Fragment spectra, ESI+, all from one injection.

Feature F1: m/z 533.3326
low abundance [<5%]: 402.2378	487.3270	533.3325 [precursor] | less abundant [5-30%]: 58.0659 [C3H8N+]	72.0814 [C4H10N+]	515.3222 [C28H43N4O5+] | abundant [>30%]: 114.1279 [C7H16N+]
Best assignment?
Likely formula C28H44N4O6 ([M+H]+, ion C28H45N4O6+). Likely class: Carboxylic acids and derivatives. CE 27.5.

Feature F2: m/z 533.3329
less abundant [5-30%]: 58.0659 [C3H8N+]	72.0814 [C4H10N+]	515.3223 [C28H43N4O5+]	533.3334 [precursor] | abundant [>30%]: 114.1279 [C7H16N+]
What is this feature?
Likely formula C28H44N4O6 ([M+H]+, ion C28H45N4O6+). Likely class: Carboxylic acids and derivatives. CE 27.5.

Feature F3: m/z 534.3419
less abundant [5-30%]: 81.0703 [C6H9+]	93.0703 [C7H9+]	95.0859 [C7H11+]	105.0701 [C8H9+]	109.1014 [C8H13+]	131.0856 [C10H11+]	135.1167 [C10H15+]	145.1010 [C11H13+]	147.1167 [C11H15+]	157.1009 [C12H13+]	159.1168 [C12H15+]	171.1169 [C13H15+]	173.1321 [C13H17+]	175.1483 [C13H19+]	183.1167 [C14H15+]	199.1481 [C15H19+]	201.1273 [C14H17O+]	375.2676 [C27H35O+]	403.2617	439.2847 [C28H39O4+]	471.3104 [C29H43O5+]	517.3147 | abundant [>30%]: 107.0858 [C8H11+]	119.0856 [C9H11+]	121.1013 [C9H13+]	133.1011 [C10H13+]	163.1118 [C11H15O+]	185.1323 [C14H17+]	223.1315	421.2732 [C28H37O3+]	435.2892 [C29H39O3+]	453.2997 [C29H41O4+]	463.2838 [C30H39O4+]	481.2946 [C30H41O5+]	499.3046 [C30H43O6+]	534.3418 [precursor]
What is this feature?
Composition C30H48NO7+; not identified further. CE 27.5.

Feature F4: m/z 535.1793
less abundant [5-30%]: 81.0342 [C5H5O+]	85.0289 [C4H5O2+]	91.0548 [C7H7+]	105.0704 [C8H9+]	109.0286 [C6H5O2+]	117.0336 [C8H5O+]	119.0494 [C8H7O+]	127.0392 [C6H7O3+]	133.0647 [C9H9O+]	145.0283 [C9H5O2+]	147.0440 [C9H7O2+]	161.0596 [C10H9O2+]	162.0634	173.0594 [C11H9O2+]	175.0389 [C10H7O3+]	177.0547 [C10H9O3+]	179.0705 [C10H11O3+]	186.0310	193.0859 [C11H13O3+]	194.0894	234.0671	262.0625	265.0854 [C17H13O3+]	267.1128	277.0855 [C18H13O3+]	290.0573	293.0814 [C18H13O4+]	305.0806	307.0963 [C19H15O4+]	313.1176	325.1078 [C19H17O5+]	337.1068 [C20H17O5+]	517.1752 | abundant [>30%]: 137.0597 [C8H9O2+]	201.0545 [C12H9O3+]	355.1176 [C20H19O6+]
Which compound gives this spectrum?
Likely formula C26H30O12 ([M+H]+, ion C26H31O12+). CE 27.5.

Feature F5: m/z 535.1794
low abundance [<5%]: 265.0845 | less abundant [5-30%]: 81.0339 [C5H5O+]	85.0290 [C4H5O2+]	91.0546 [C7H7+]	105.0703 [C8H9+]	109.0285 [C6H5O2+]	114.1279	117.0338 [C8H5O+]	119.0493 [C8H7O+]	133.0645 [C9H9O+]	145.0283 [C9H5O2+]	147.0439 [C9H7O2+]	161.0596 [C10H9O2+]	162.0640	173.0596 [C11H9O2+]	175.0388 [C10H7O3+]	177.0545 [C10H9O3+]	193.0855 [C11H13O3+]	194.0888	233.0596 [C16H9O2+]	234.0678	262.0618	267.1119	277.0851	290.0565	293.0803 [C18H13O4+]	305.0804	307.0965 [C19H15O4+]	313.1177	325.1062	337.1065 [C20H17O5+]	499.1584	517.1759 | abundant [>30%]: 137.0596 [C8H9O2+]	201.0543 [C12H9O3+]	355.1172 [C20H19O6+]
Identity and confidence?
Likely formula C26H30O12 ([M+H]+, ion C26H31O12+). CE 27.5.

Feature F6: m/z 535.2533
low abundance [<5%]: 67.0549	69.0342 [C4H5O+]	81.0340 [C5H5O+]	81.0703	89.0390	91.0546	95.0859 [C7H11+]	97.0287 [C5H5O2+]	105.0701	109.0287	109.1014	114.1028	117.0335 [C8H5O+]	127.0387	137.0598	147.0437 [C9H7O2+]	177.0547	181.0492 [C9H9O4+]	288.0574	337.1067	535.2522 [precursor] | less abundant [5-30%]: 85.0289 [C4H5O2+]	114.1279	119.0856 [C9H11+]	133.1010 [C10H13+]	135.0439 [C8H7O2+]	137.0960 [C9H13O+]	145.0283 [C9H5O2+]	175.1480 [C13H19+]	193.1586 [C13H21O+]	325.0908 | abundant [>30%]: 163.0388 [C9H7O3+]	287.0546 [C15H11O6+]
Identity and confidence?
Composition C28H39O10+; not identified further. CE 27.5.

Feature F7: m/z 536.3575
less abundant [5-30%]: 81.0705 [C6H9+]	93.0703 [C7H9+]	105.0702 [C8H9+]	107.0858 [C8H11+]	109.1013 [C8H13+]	119.0858 [C9H11+]	121.1014 [C9H13+]	123.1168 [C9H15+]	125.0962 [C8H13O+]	131.0853 [C10H11+]	133.1011 [C10H13+]	135.1167 [C10H15+]	145.1013 [C11H13+]	147.1170 [C11H15+]	159.1166 [C12H15+]	161.1321 [C12H17+]	171.1165 [C13H15+]	173.1325 [C13H17+]	175.1481 [C13H19+]	184.0732 [C9H12O4+•]	187.1480 [C14H19+]	199.1479 [C15H19+]	201.1638 [C15H21+]	215.1791 [C16H23+]	239.1796 [C18H23+]	247.1691 [C16H23O2+]	259.1694 [C17H23O2+]	261.1846 [C17H25O2+]	397.3107 [C27H41O2+] | abundant [>30%]: 95.0859 [C7H11+]	395.2942 [C27H39O2+]	423.2892 [C28H39O3+]	441.2995 [C28H41O4+]	459.3102 [C28H43O5+]	469.2946 [C29H41O5+]	487.3051 [C29H43O6+]
Annotation?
Composition C30H50NO7+; not identified further. CE 27.5.

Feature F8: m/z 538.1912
low abundance [<5%]: 53.0392	65.0392 [C5H5+]	81.0578	85.0289	95.0494	109.0285	136.0759	137.0594	157.0392	163.0388	179.0705	312.1218	340.1175	351.1067	369.1172 | less abundant [5-30%]: 79.0549 [C6H7+]	81.0341 [C5H5O+]	91.0547 [C7H7+]	92.0500 [C6H6N+]	96.0811 [C6H10N+]	108.0810 [C7H10N+]	123.0677	147.0439 [C9H7O2+]	332.1334 [C14H22NO8+]	520.1812 [C25H30NO11+] | abundant [>30%]: 106.0654 [C7H8N+]	119.0492 [C8H7O+]	124.0757 [C7H10NO+]	134.0599 [C8H8NO+]	152.0704 [C8H10NO2+]	170.0810 [C8H12NO3+]	175.0388 [C10H7O3+]	207.0650 [C11H11O4+]	538.1908 [precursor]
Which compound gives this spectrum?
Composition C25H32NO12+; not identified further. CE 27.5.

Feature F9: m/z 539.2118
low abundance [<5%]: 85.0290 [C4H5O2+]	103.0545	122.0364	127.0390	136.0521	163.0751	179.0702 [C10H11O3+] | less abundant [5-30%]: 91.0546 [C7H7+]	119.0493 [C8H7O+]	131.0490 [C9H7O+]	147.0438 [C9H7O2+] | abundant [>30%]: 137.0596 [C8H9O2+]	151.0752 [C9H11O2+]	181.0857 [C10H13O3+]
What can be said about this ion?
Composition C26H35O12+; not identified further. CE 27.5.

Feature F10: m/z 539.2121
low abundance [<5%]: 85.0290	103.0546	122.0363	136.0519	163.0753	175.0756 | less abundant [5-30%]: 91.0547 [C7H7+]	119.0493 [C8H7O+]	131.0491 [C9H7O+]	147.0439 [C9H7O2+]	179.0701 [C10H11O3+] | abundant [>30%]: 137.0596 [C8H9O2+]	151.0753 [C9H11O2+]	181.0858 [C10H13O3+]
Best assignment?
Composition C26H35O12+; not identified further. CE 27.5.

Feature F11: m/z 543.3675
less abundant [5-30%]: 55.0550 [C4H7+]	67.0549 [C5H7+]	69.0706 [C5H9+]	79.0548 [C6H7+]	81.0341 [C5H5O+]	81.0704 [C6H9+]	83.0861 [C6H11+]	91.0547 [C7H7+]	93.0703 [C7H9+]	95.0496 [C6H7O+]	95.0859 [C7H11+]	97.1016 [C7H13+]	105.0702 [C8H9+]	107.0858 [C8H11+]	109.1015 [C8H13+]	117.0699 [C9H9+]	119.0857 [C9H11+]	121.1014 [C9H13+]	125.0962 [C8H13O+]	129.0699 [C10H9+]	131.0856 [C10H11+]	133.1010 [C10H13+]	143.0855 [C11H11+]	145.1010 [C11H13+]	147.1167 [C11H15+]	155.0854 [C12H11+]	157.1011 [C12H13+]	159.1168 [C12H15+]	169.1012 [C13H13+]	171.1168 [C13H15+]	173.1315	183.1167 [C14H15+]	433.3094 [C30H41O2+]	451.3206 [C30H43O3+]	525.3569 [C33H49O5+] | abundant [>30%]: 543.3676 [precursor]
What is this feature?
Composition C33H51O6+; not identified further. CE 27.5.

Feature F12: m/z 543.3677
less abundant [5-30%]: 55.0550 [C4H7+]	67.0549 [C5H7+]	69.0705 [C5H9+]	79.0548 [C6H7+]	81.0341 [C5H5O+]	81.0704 [C6H9+]	83.0860 [C6H11+]	91.0546 [C7H7+]	93.0703 [C7H9+]	95.0495 [C6H7O+]	95.0860 [C7H11+]	97.1016 [C7H13+]	105.0702 [C8H9+]	107.0858 [C8H11+]	109.1014 [C8H13+]	117.0700 [C9H9+]	119.0857 [C9H11+]	125.0962 [C8H13O+]	129.0699 [C10H9+]	131.0855 [C10H11+]	133.1011 [C10H13+]	143.0854 [C11H11+]	145.1011 [C11H13+]	147.1166 [C11H15+]	157.1010 [C12H13+]	159.1166 [C12H15+]	169.1012 [C13H13+]	171.1166 [C13H15+]	183.1163 [C14H15+]	185.1321 [C14H17+]	299.2360	433.3104 [C30H41O2+]	451.3197	469.3318 [C30H45O4+]	525.3573 [C33H49O5+] | abundant [>30%]: 543.3672 [precursor]
Identity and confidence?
Composition C33H51O6+; not identified further. CE 27.5.

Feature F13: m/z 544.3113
low abundance [<5%]: 55.0550	81.0579	96.0811 [C6H10N+]	107.0857	111.0806	153.0908	318.1541	336.1643 | less abundant [5-30%]: 83.0497 [C5H7O+]	95.0496 [C6H7O+]	174.1124 [C8H16NO3+] | abundant [>30%]: 114.0915 [C6H12NO+]	544.3112 [precursor]
Which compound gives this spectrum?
The ion is best explained as C27H46NO10+. CE 27.5.

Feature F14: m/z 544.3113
low abundance [<5%]: 81.0579	83.0497	91.0547	96.0812 [C6H10N+]	105.0702	107.0858	119.0493	130.0863	133.1012	175.0391	207.0650 [C11H11O4+]	318.1543	338.1436	526.3011 [C27H44NO9+] | less abundant [5-30%]: 95.0495 [C6H7O+]	174.1125 [C8H16NO3+]	176.0917 [C7H14NO4+] | abundant [>30%]: 114.0915 [C6H12NO+]	544.3112 [precursor]
Best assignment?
The ion is best explained as C27H46NO10+. CE 27.5.

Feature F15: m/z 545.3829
less abundant [5-30%]: 55.0550 [C4H7+]	69.0706 [C5H9+]	71.0862 [C5H11+]	81.0341 [C5H5O+]	83.0497 [C5H7O+]	83.0861 [C6H11+]	91.0547 [C7H7+]	95.0495 [C6H7O+]	97.1015 [C7H13+]	99.0807 [C6H11O+]	105.0701 [C8H9+]	107.0857 [C8H11+]	109.1015 [C8H13+]	117.0700 [C9H9+]	119.0855 [C9H11+]	121.1013 [C9H13+]	131.0855 [C10H11+]	133.1009 [C10H13+]	135.1168 [C10H15+]	145.1011 [C11H13+]	147.1165 [C11H15+]	149.1324 [C11H17+]	159.1169 [C12H15+]	161.1323 [C12H17+]	193.1222 [C12H17O2+]	267.1588 [C15H23O4+]	277.2159 [C18H29O2+]	335.2582 [C21H35O3+]	527.3719 | abundant [>30%]: 67.0549 [C5H7+]	79.0548 [C6H7+]	81.0704 [C6H9+]	93.0703 [C7H9+]	95.0859 [C7H11+]	179.1428 [C12H19O+]	545.3830 [precursor]
Best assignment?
Composition C33H53O6+; not identified further. CE 27.5.

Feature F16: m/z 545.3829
less abundant [5-30%]: 55.0550 [C4H7+]	69.0706 [C5H9+]	81.0340 [C5H5O+]	83.0861 [C6H11+]	91.0547 [C7H7+]	95.0496 [C6H7O+]	97.1015 [C7H13+]	105.0701 [C8H9+]	107.0857 [C8H11+]	109.1013 [C8H13+]	117.0700 [C9H9+]	119.0856 [C9H11+]	121.1012 [C9H13+]	125.0962 [C8H13O+]	131.0854 [C10H11+]	133.1010 [C10H13+]	135.1168 [C10H15+]	145.1010 [C11H13+]	147.1168 [C11H15+]	159.1168 [C12H15+]	189.1119 [C9H17O4+]	193.1223 [C12H17O2+]	227.1270	261.2211 [C18H29O+]	267.1586 [C15H23O4+]	301.2513	335.2575 [C21H35O3+]	453.3354	471.3488 [C30H47O4+] | abundant [>30%]: 67.0549 [C5H7+]	79.0548 [C6H7+]	81.0704 [C6H9+]	93.0703 [C7H9+]	95.0859 [C7H11+]	527.3724 [C33H51O5+]	545.3832 [precursor]
What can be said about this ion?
Composition C33H53O6+; not identified further. CE 27.5.

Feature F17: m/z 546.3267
low abundance [<5%]: 67.0549	69.0706	70.0658	81.0342	93.0702	96.0813 [C6H10N+]	99.0443	106.0289 [C6H4NO+]	107.0857	119.0857	133.1010 [C10H13+]	135.1168 [C10H15+]	175.1481	336.1643	348.1906	384.1290 | less abundant [5-30%]: 72.0815 [C4H10N+]	95.0859 [C7H11+]	124.0393 [C6H6NO2+]	174.1123 [C8H16NO3+]	268.0813 [C12H14NO6+]	318.1545 [C14H24NO7+]	528.3162 [C27H46NO9+] | abundant [>30%]: 114.0915 [C6H12NO+]	546.3267 [precursor]
Annotation?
Tentative composition C27H48NO10+. CE 27.5.

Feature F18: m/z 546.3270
low abundance [<5%]: 55.0550	67.0550 [C5H7+]	69.0706	81.0704	83.0496	96.0812	99.0443	107.0857	119.0857	133.1013	137.0959	175.1479 [C13H19+]	318.1550 | less abundant [5-30%]: 95.0860 [C7H11+]	109.1015 [C8H13+]	174.1124 [C8H16NO3+]	336.1649 [C14H26NO8+]	528.3160 [C27H46NO9+] | abundant [>30%]: 114.0915 [C6H12NO+]	546.3270 [precursor]
Annotation?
Tentative composition C27H48NO10+. CE 27.5.

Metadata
Species named by the depositors: Ziziphus jujuba
Instrument: Q Exactive
Dataset: Reference metabolome of Ziziphus jujuba, several tissues, redundant spectra removed
